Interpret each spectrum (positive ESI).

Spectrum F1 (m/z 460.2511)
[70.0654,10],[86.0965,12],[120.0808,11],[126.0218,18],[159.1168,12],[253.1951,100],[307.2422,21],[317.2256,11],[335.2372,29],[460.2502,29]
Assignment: Best ion formula, uncertain: C26H38NO4S+. Observed at 4.0 min.
Peak formulas, by exact mass: 70.0654 C4H8N+; 86.0965 C5H12N+; 120.0808 C8H10N+; 126.0218 C2H8NO3S+; 159.1168 C12H15+; 253.1951 C19H25+; 307.2422 C23H31+ (loss of C3H7NO4S); 317.2256 C24H29+ (loss of C2H9NO4S); 335.2372 C24H31O+ (loss of C2H7NO3S); 460.2502 C26H38NO4S+ (precursor)

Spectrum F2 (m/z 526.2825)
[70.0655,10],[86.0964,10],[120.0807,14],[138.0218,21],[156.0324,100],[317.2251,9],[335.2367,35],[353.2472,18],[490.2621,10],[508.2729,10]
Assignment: Best ion formula, uncertain: C27H44NO7S+. Observed at 3.8 min.
Peak formulas, by exact mass: 70.0655 C4H8N+; 86.0964 C5H12N+; 120.0807 C8H10N+; 138.0218 C3H8NO3S+; 156.0324 C3H10NO4S+; 335.2367 C24H31O+ (loss of C3H13NO6S); 353.2472 C24H33O2+ (loss of C3H11NO5S); 490.2621 C27H40NO5S+ (loss of 2 H2O); 508.2729 C27H42NO6S+ (loss of H2O)

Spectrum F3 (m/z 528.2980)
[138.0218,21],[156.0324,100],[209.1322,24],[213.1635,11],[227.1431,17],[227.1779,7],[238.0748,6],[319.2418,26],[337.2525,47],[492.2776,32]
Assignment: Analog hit: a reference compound | CC(CCC(=O)NC(CS(=O)(=O)O)C(=O)O)C1CCC2C3C(O)CC4CC(O)CCC4(C)C3CC(O)C12C | [M+H-H2O]+ | delta -13.9793 | +H2 -O. Ion formula C27H46NO7S+. Probably a carbonyl reduced to CH2; the site is not known. The scaffold is a hypothesis. Observed at 3.8 min.
Peak formulas, by exact mass: 156.0324 C3H10NO4S+; 209.1322 C16H17+; 213.1635 C16H21+; 227.1431 C16H19O+; 238.0748 C8H16NO5S+; 319.2418 C24H31+; 337.2525 C24H33O+ (loss of C3H13NO6S); 492.2776 C27H42NO5S+ (loss of 2 H2O)

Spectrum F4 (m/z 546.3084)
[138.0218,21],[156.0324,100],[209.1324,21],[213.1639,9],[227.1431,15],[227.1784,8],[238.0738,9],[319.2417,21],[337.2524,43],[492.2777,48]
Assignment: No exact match. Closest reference: Taurocholic acid, CC(CCC(O)=NCCS(=O)(=O)O)C1CCC2C3C(O)CC4CC(O)CCC4(C)C3CC(O)C12C ([M+H]+ 516.2990), shifted by +30.0106 (+CH2O). That gives C27H47NO8S ([M+H]+). Treat the relationship as a lead only. Observed at 3.8 min.
Peak formulas, by exact mass: 156.0324 C3H10NO4S+; 209.1324 C16H17+; 213.1639 C16H21+; 227.1431 C16H19O+; 227.1784 C17H23+; 238.0738 C8H16NO5S+; 319.2417 C24H31+; 337.2524 C24H33O+; 492.2777 C27H42NO5S+ (loss of 3 H2O)

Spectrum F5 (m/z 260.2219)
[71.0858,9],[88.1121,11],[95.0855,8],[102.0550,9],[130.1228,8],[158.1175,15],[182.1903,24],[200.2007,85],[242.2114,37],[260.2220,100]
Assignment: Ion C14H30NO3+, likely [M+H]+ of C14H29NO3; structure open. Observed at 4.0 min.
Peak formulas, by exact mass: 71.0858 C5H11+ (loss of C9H19NO3); 88.1121 C5H14N+ (loss of C9H16O3); 95.0855 C7H11+ (loss of C7H19NO3); 102.0550 C4H8NO2+ (loss of C10H22O); 130.1228 C7H16NO+ (loss of C7H14O2); 158.1175 C8H16NO2+ (loss of C6H14O); 182.1903 C12H24N+ (loss of C2H6O3); 200.2007 C12H26NO+ (loss of C2H4O2); 242.2114 C14H28NO2+ (loss of H2O); 260.2220 C14H30NO3+ (precursor)

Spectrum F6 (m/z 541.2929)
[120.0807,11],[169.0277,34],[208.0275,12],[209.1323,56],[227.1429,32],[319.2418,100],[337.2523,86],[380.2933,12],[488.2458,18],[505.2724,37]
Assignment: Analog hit: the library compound | CC(CCC(=O)NC(CS(=O)(=O)O)C(=O)O)C1CCC2C3C(O)CC4CC(O)CCC4(C)C3CC(O)C12C | [M+H-H2O]+ | delta -0.9840 | +HN -O. That gives C27H45N2O7S+. Treat the relationship as a lead only. Observed at 3.8 min.
Peak formulas, by exact mass: 227.1429 C16H19O+; 505.2724 C27H41N2O5S+ (loss of 2 H2O)

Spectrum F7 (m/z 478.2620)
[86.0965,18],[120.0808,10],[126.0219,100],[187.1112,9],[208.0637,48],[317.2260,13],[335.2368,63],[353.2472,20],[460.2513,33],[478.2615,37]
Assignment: The ion is C26H40NO5S+. Observed at 3.8 min.
Peak formulas, by exact mass: 86.0965 C5H12N+; 120.0808 C8H10N+; 126.0219 C2H8NO3S+; 187.1112 C13H15O+; 208.0637 C7H14NO4S+; 317.2260 C24H29+ (loss of C2H11NO5S); 335.2368 C24H31O+ (loss of C2H9NO4S); 353.2472 C24H33O2+ (loss of C2H7NO3S); 460.2513 C26H38NO4S+ (loss of H2O); 478.2615 C26H40NO5S+ (precursor)

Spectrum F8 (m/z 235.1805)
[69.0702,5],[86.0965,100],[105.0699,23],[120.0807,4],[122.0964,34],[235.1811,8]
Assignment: Ion C14H23N2O+, likely [M+H]+ of C14H22N2O; structure open. Class: Carboxylic acids and derivatives. Observed at 3.6 min.
Peak formulas, by exact mass: 69.0702 C5H9+ (loss of C9H14N2O); 86.0965 C5H12N+ (loss of C9H11NO); 105.0699 C8H9+ (loss of C6H14N2O); 120.0807 C8H10N+ (loss of C6H13NO); 122.0964 C8H12N+ (loss of C6H11NO); 235.1811 C14H23N2O+ (precursor)

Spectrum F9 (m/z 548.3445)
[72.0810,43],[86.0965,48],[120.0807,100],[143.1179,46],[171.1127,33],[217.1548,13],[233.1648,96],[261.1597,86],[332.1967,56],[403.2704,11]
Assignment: Ion C28H46N5O6+, likely [M+H]+ of C28H45N5O6; structure open. Observed at 3.7 min.
Peak formulas, by exact mass: 72.0810 C4H10N+; 86.0965 C5H12N+; 120.0807 C8H10N+; 143.1179 C7H15N2O+; 171.1127 C8H15N2O2+; 217.1548 C10H21N2O3+; 233.1648 C14H21N2O+; 261.1597 C15H21N2O2+; 332.1967 C18H26N3O3+; 403.2704 C22H35N4O3+ (loss of C6H11NO3)
Chance of each structure for C28H45N5O6 [M+H]+: CC(C)CC(NC(=O)C(N)Cc1ccccc1)C(=O)NC(C)C(=O)NC(C(=O)NC(C(=O)O)C(C)C)C(C)C (in silico) 13%; none of these 87%

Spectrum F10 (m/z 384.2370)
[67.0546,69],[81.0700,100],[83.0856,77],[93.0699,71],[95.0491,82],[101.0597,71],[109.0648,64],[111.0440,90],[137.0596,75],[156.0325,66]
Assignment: Ion C20H34NO6+, likely [M+NH4]+ of C20H30O6; structure open. Observed at 3.9 min.
Peak formulas, by exact mass: 67.0546 C5H7+; 81.0700 C6H9+; 83.0856 C6H11+; 93.0699 C7H9+; 95.0491 C6H7O+; 101.0597 C5H9O2+; 109.0648 C7H9O+; 111.0440 C6H7O2+; 137.0596 C8H9O2+

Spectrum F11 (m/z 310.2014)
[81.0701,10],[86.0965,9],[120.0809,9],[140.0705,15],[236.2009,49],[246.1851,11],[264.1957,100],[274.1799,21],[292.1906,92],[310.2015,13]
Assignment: The ion is C17H28NO4+. Observed at 3.8 min.
Peak formulas, by exact mass: 81.0701 C6H9+; 86.0965 C5H12N+; 120.0809 C8H10N+ (loss of C9H18O4); 140.0705 C7H10NO2+ (loss of C10H18O2); 236.2009 C15H26NO+ (loss of C2H2O3); 246.1851 C16H24NO+ (loss of CH2O2 + H2O); 264.1957 C16H26NO2+ (loss of CH2O2); 274.1799 C17H24NO2+ (loss of 2 H2O); 292.1906 C17H26NO3+ (loss of H2O); 310.2015 C17H28NO4+ (precursor)

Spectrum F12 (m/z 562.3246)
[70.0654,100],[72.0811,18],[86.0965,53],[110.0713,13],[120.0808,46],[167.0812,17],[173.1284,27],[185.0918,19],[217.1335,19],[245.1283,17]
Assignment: Ion C28H44N5O7+, likely [M+H]+ of C28H43N5O7; structure open. Observed at 3.6 min.
Peak formulas, by exact mass: 70.0654 C4H8N+; 72.0811 C4H10N+; 86.0965 C5H12N+; 110.0713 C5H8N3+; 120.0808 C8H10N+; 167.0812 C8H11N2O2+; 173.1284 C8H17N2O2+; 185.0918 C8H13N2O3+; 217.1335 C13H17N2O+; 245.1283 C14H17N2O2+
Chance of each structure for C28H43N5O7 [M+H]+: CCC(C)C(NC(=O)C(CO)NC(=O)C1CCCN1C(=O)C(N)Cc1ccccc1)C(=O)NC(C(=O)O)C(C)C (in silico) 19%; none of these 81%

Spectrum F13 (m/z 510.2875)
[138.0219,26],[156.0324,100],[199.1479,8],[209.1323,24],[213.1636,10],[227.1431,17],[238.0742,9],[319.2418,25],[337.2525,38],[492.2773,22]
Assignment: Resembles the [M+H-2H2O]+ spectrum of Taurocholic acid (CC(CCC(O)=NCCS(=O)(=O)O)C1CCC2C3C(O)CC4CC(O)CCC4(C)C3CC(O)C12C, m/z 480.2778); the precursor differs by +CH2O. That gives C27H44NO6S+. Observed at 3.8 min.
Peak formulas, by exact mass: 138.0219 C3H8NO3S+; 156.0324 C3H10NO4S+; 199.1479 C15H19+; 209.1323 C16H17+; 213.1636 C16H21+; 227.1431 C16H19O+; 238.0742 C8H16NO5S+; 319.2418 C24H31+ (loss of C3H13NO6S); 337.2525 C24H33O+ (loss of C3H11NO5S); 492.2773 C27H42NO5S+ (loss of H2O)

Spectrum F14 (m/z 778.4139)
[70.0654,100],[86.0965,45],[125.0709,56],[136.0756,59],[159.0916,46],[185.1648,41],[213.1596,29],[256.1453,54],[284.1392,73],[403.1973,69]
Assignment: Ion C40H56N7O9+, likely [M+H]+ of C40H55N7O9; structure open. Observed at 3.7 min.
Peak formulas, by exact mass: 70.0654 C4H8N+; 86.0965 C5H12N+; 125.0709 C6H9N2O+; 136.0756 C8H10NO+; 159.0916 C10H11N2+; 185.1648 C10H21N2O+; 213.1596 C11H21N2O2+; 256.1453 C15H18N3O+; 284.1392 C16H18N3O2+
Chance of each structure for C40H55N7O9 [M+H]+: CCC(C)C(N)C(=O)NC(C(=O)NC(Cc1ccc(O)cc1)C(=O)N1CCCC1C(=O)NC(Cc1c[nH]c2ccccc12)C(=O)NC(C(=O)O)C(C)O)C(C)C 11%; CC(C)CC(N)C(=O)NC(C(=O)NC(Cc1ccc(O)cc1)C(=O)N1CCCC1C(=O)NC(Cc1c[nH]c2ccccc12)C(=O)NC(C(=O)O)C(C)O)C(C)C (in silico) 5%; none of these 84%

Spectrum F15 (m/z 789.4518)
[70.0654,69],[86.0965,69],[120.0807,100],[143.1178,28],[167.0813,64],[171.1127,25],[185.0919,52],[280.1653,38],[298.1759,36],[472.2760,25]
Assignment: Ion C38H61N8O10+, likely [M+H]+ of C38H60N8O10; structure open. Observed at 3.8 min.
Peak formulas, by exact mass: 70.0654 C4H8N+; 86.0965 C5H12N+; 120.0807 C8H10N+; 143.1178 C7H15N2O+; 167.0813 C8H11N2O2+; 171.1127 C8H15N2O2+; 185.0919 C8H13N2O3+; 280.1653 C14H22N3O3+; 298.1759 C14H24N3O4+; 472.2760 C21H38N5O7+

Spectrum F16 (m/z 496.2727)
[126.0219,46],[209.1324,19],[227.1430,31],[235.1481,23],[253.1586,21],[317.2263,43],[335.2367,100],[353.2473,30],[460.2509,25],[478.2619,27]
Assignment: The ion is C26H42NO6S+. Observed at 3.8 min.
Peak formulas, by exact mass: 126.0219 C2H8NO3S+; 209.1324 C16H17+; 227.1430 C16H19O+; 235.1481 C18H19+; 253.1586 C18H21O+; 317.2263 C24H29+ (loss of C2H13NO6S); 335.2367 C24H31O+ (loss of C2H11NO5S); 353.2473 C24H33O2+ (loss of C2H9NO4S); 460.2509 C26H38NO4S+ (loss of 2 H2O); 478.2619 C26H40NO5S+ (loss of H2O)

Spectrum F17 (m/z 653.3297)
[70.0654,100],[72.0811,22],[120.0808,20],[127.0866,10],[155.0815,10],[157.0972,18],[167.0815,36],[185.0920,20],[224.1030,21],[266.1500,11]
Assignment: Ion C33H45N6O8+, likely [M+H]+ of C33H44N6O8; structure open. Observed at 3.7 min.
Peak formulas, by exact mass: 70.0654 C4H8N+; 72.0811 C4H10N+; 120.0808 C8H10N+; 127.0866 C6H11N2O+; 155.0815 C7H11N2O2+; 157.0972 C7H13N2O2+; 167.0815 C8H11N2O2+; 185.0920 C8H13N2O3+; 224.1030 C10H14N3O3+; 266.1500 C13H20N3O3+
Chance of each structure for C33H44N6O8 [M+H]+: CC(C)C(NC(=O)C(CO)NC(=O)C1CCCN1C(=O)CNC(=O)C(N)Cc1ccccc1)C(=O)NC(Cc1ccccc1)C(=O)O (in silico) 20%; none of these 80%

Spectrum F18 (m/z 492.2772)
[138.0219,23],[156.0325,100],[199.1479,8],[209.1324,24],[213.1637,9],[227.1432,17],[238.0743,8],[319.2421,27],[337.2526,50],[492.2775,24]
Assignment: Ion C27H42NO5S+, likely [M+H-2H2O]+ of C27H45NO7S; structure open. Class: Steroids and steroid derivatives. Observed at 3.9 min.
Peak formulas, by exact mass: 138.0219 C3H8NO3S+; 156.0325 C3H10NO4S+; 199.1479 C15H19+; 209.1324 C16H17+; 213.1637 C16H21+; 227.1432 C16H19O+; 238.0743 C8H16NO5S+; 319.2421 C24H31+ (loss of C3H11NO5S); 337.2526 C24H33O+ (loss of C3H9NO4S); 492.2775 C27H42NO5S+ (precursor)

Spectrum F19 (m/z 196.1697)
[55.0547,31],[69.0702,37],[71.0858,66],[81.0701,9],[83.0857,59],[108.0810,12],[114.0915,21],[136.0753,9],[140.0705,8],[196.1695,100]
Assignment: The ion is C12H22NO+. Observed at 3.6 min.
Peak formulas, by exact mass: 55.0547 C4H7+ (loss of C8H15NO); 69.0702 C5H9+ (loss of C7H13NO); 71.0858 C5H11+ (loss of C7H11NO); 81.0701 C6H9+ (loss of C6H13NO); 83.0857 C6H11+ (loss of C6H11NO); 108.0810 C7H10N+ (loss of C5H12O); 114.0915 C6H12NO+ (loss of C6H10); 196.1695 C12H22NO+ (precursor)

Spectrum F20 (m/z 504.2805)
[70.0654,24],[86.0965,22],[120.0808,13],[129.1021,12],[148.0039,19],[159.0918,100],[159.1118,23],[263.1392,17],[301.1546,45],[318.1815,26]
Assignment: Ion C25H38N5O6+, likely [M+H]+ of C25H37N5O6; structure open. Observed at 3.7 min.
Peak formulas, by exact mass: 70.0654 C4H8N+; 86.0965 C5H12N+; 120.0808 C8H10N+; 129.1021 C6H13N2O+; 159.0918 C10H11N2+; 263.1392 C14H19N2O3+; 301.1546 C17H21N2O3+; 318.1815 C17H24N3O3+ (loss of C8H14N2O3)
Chance of each structure for C25H37N5O6 [M+H]+: CCC(C)C(NC(=O)C(Cc1c[nH]c2ccccc12)NC(=O)C(NC(=O)C(N)CO)C(C)C)C(=O)O (in silico) 8%; CC(C)CC(NC(=O)C(Cc1c[nH]c2ccccc12)NC(=O)C(NC(=O)C(N)CO)C(C)C)C(=O)O (in silico) 4%; none of these 88%

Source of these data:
Source given for the study: environmental samples
Instrument: Q Exactive
Preparation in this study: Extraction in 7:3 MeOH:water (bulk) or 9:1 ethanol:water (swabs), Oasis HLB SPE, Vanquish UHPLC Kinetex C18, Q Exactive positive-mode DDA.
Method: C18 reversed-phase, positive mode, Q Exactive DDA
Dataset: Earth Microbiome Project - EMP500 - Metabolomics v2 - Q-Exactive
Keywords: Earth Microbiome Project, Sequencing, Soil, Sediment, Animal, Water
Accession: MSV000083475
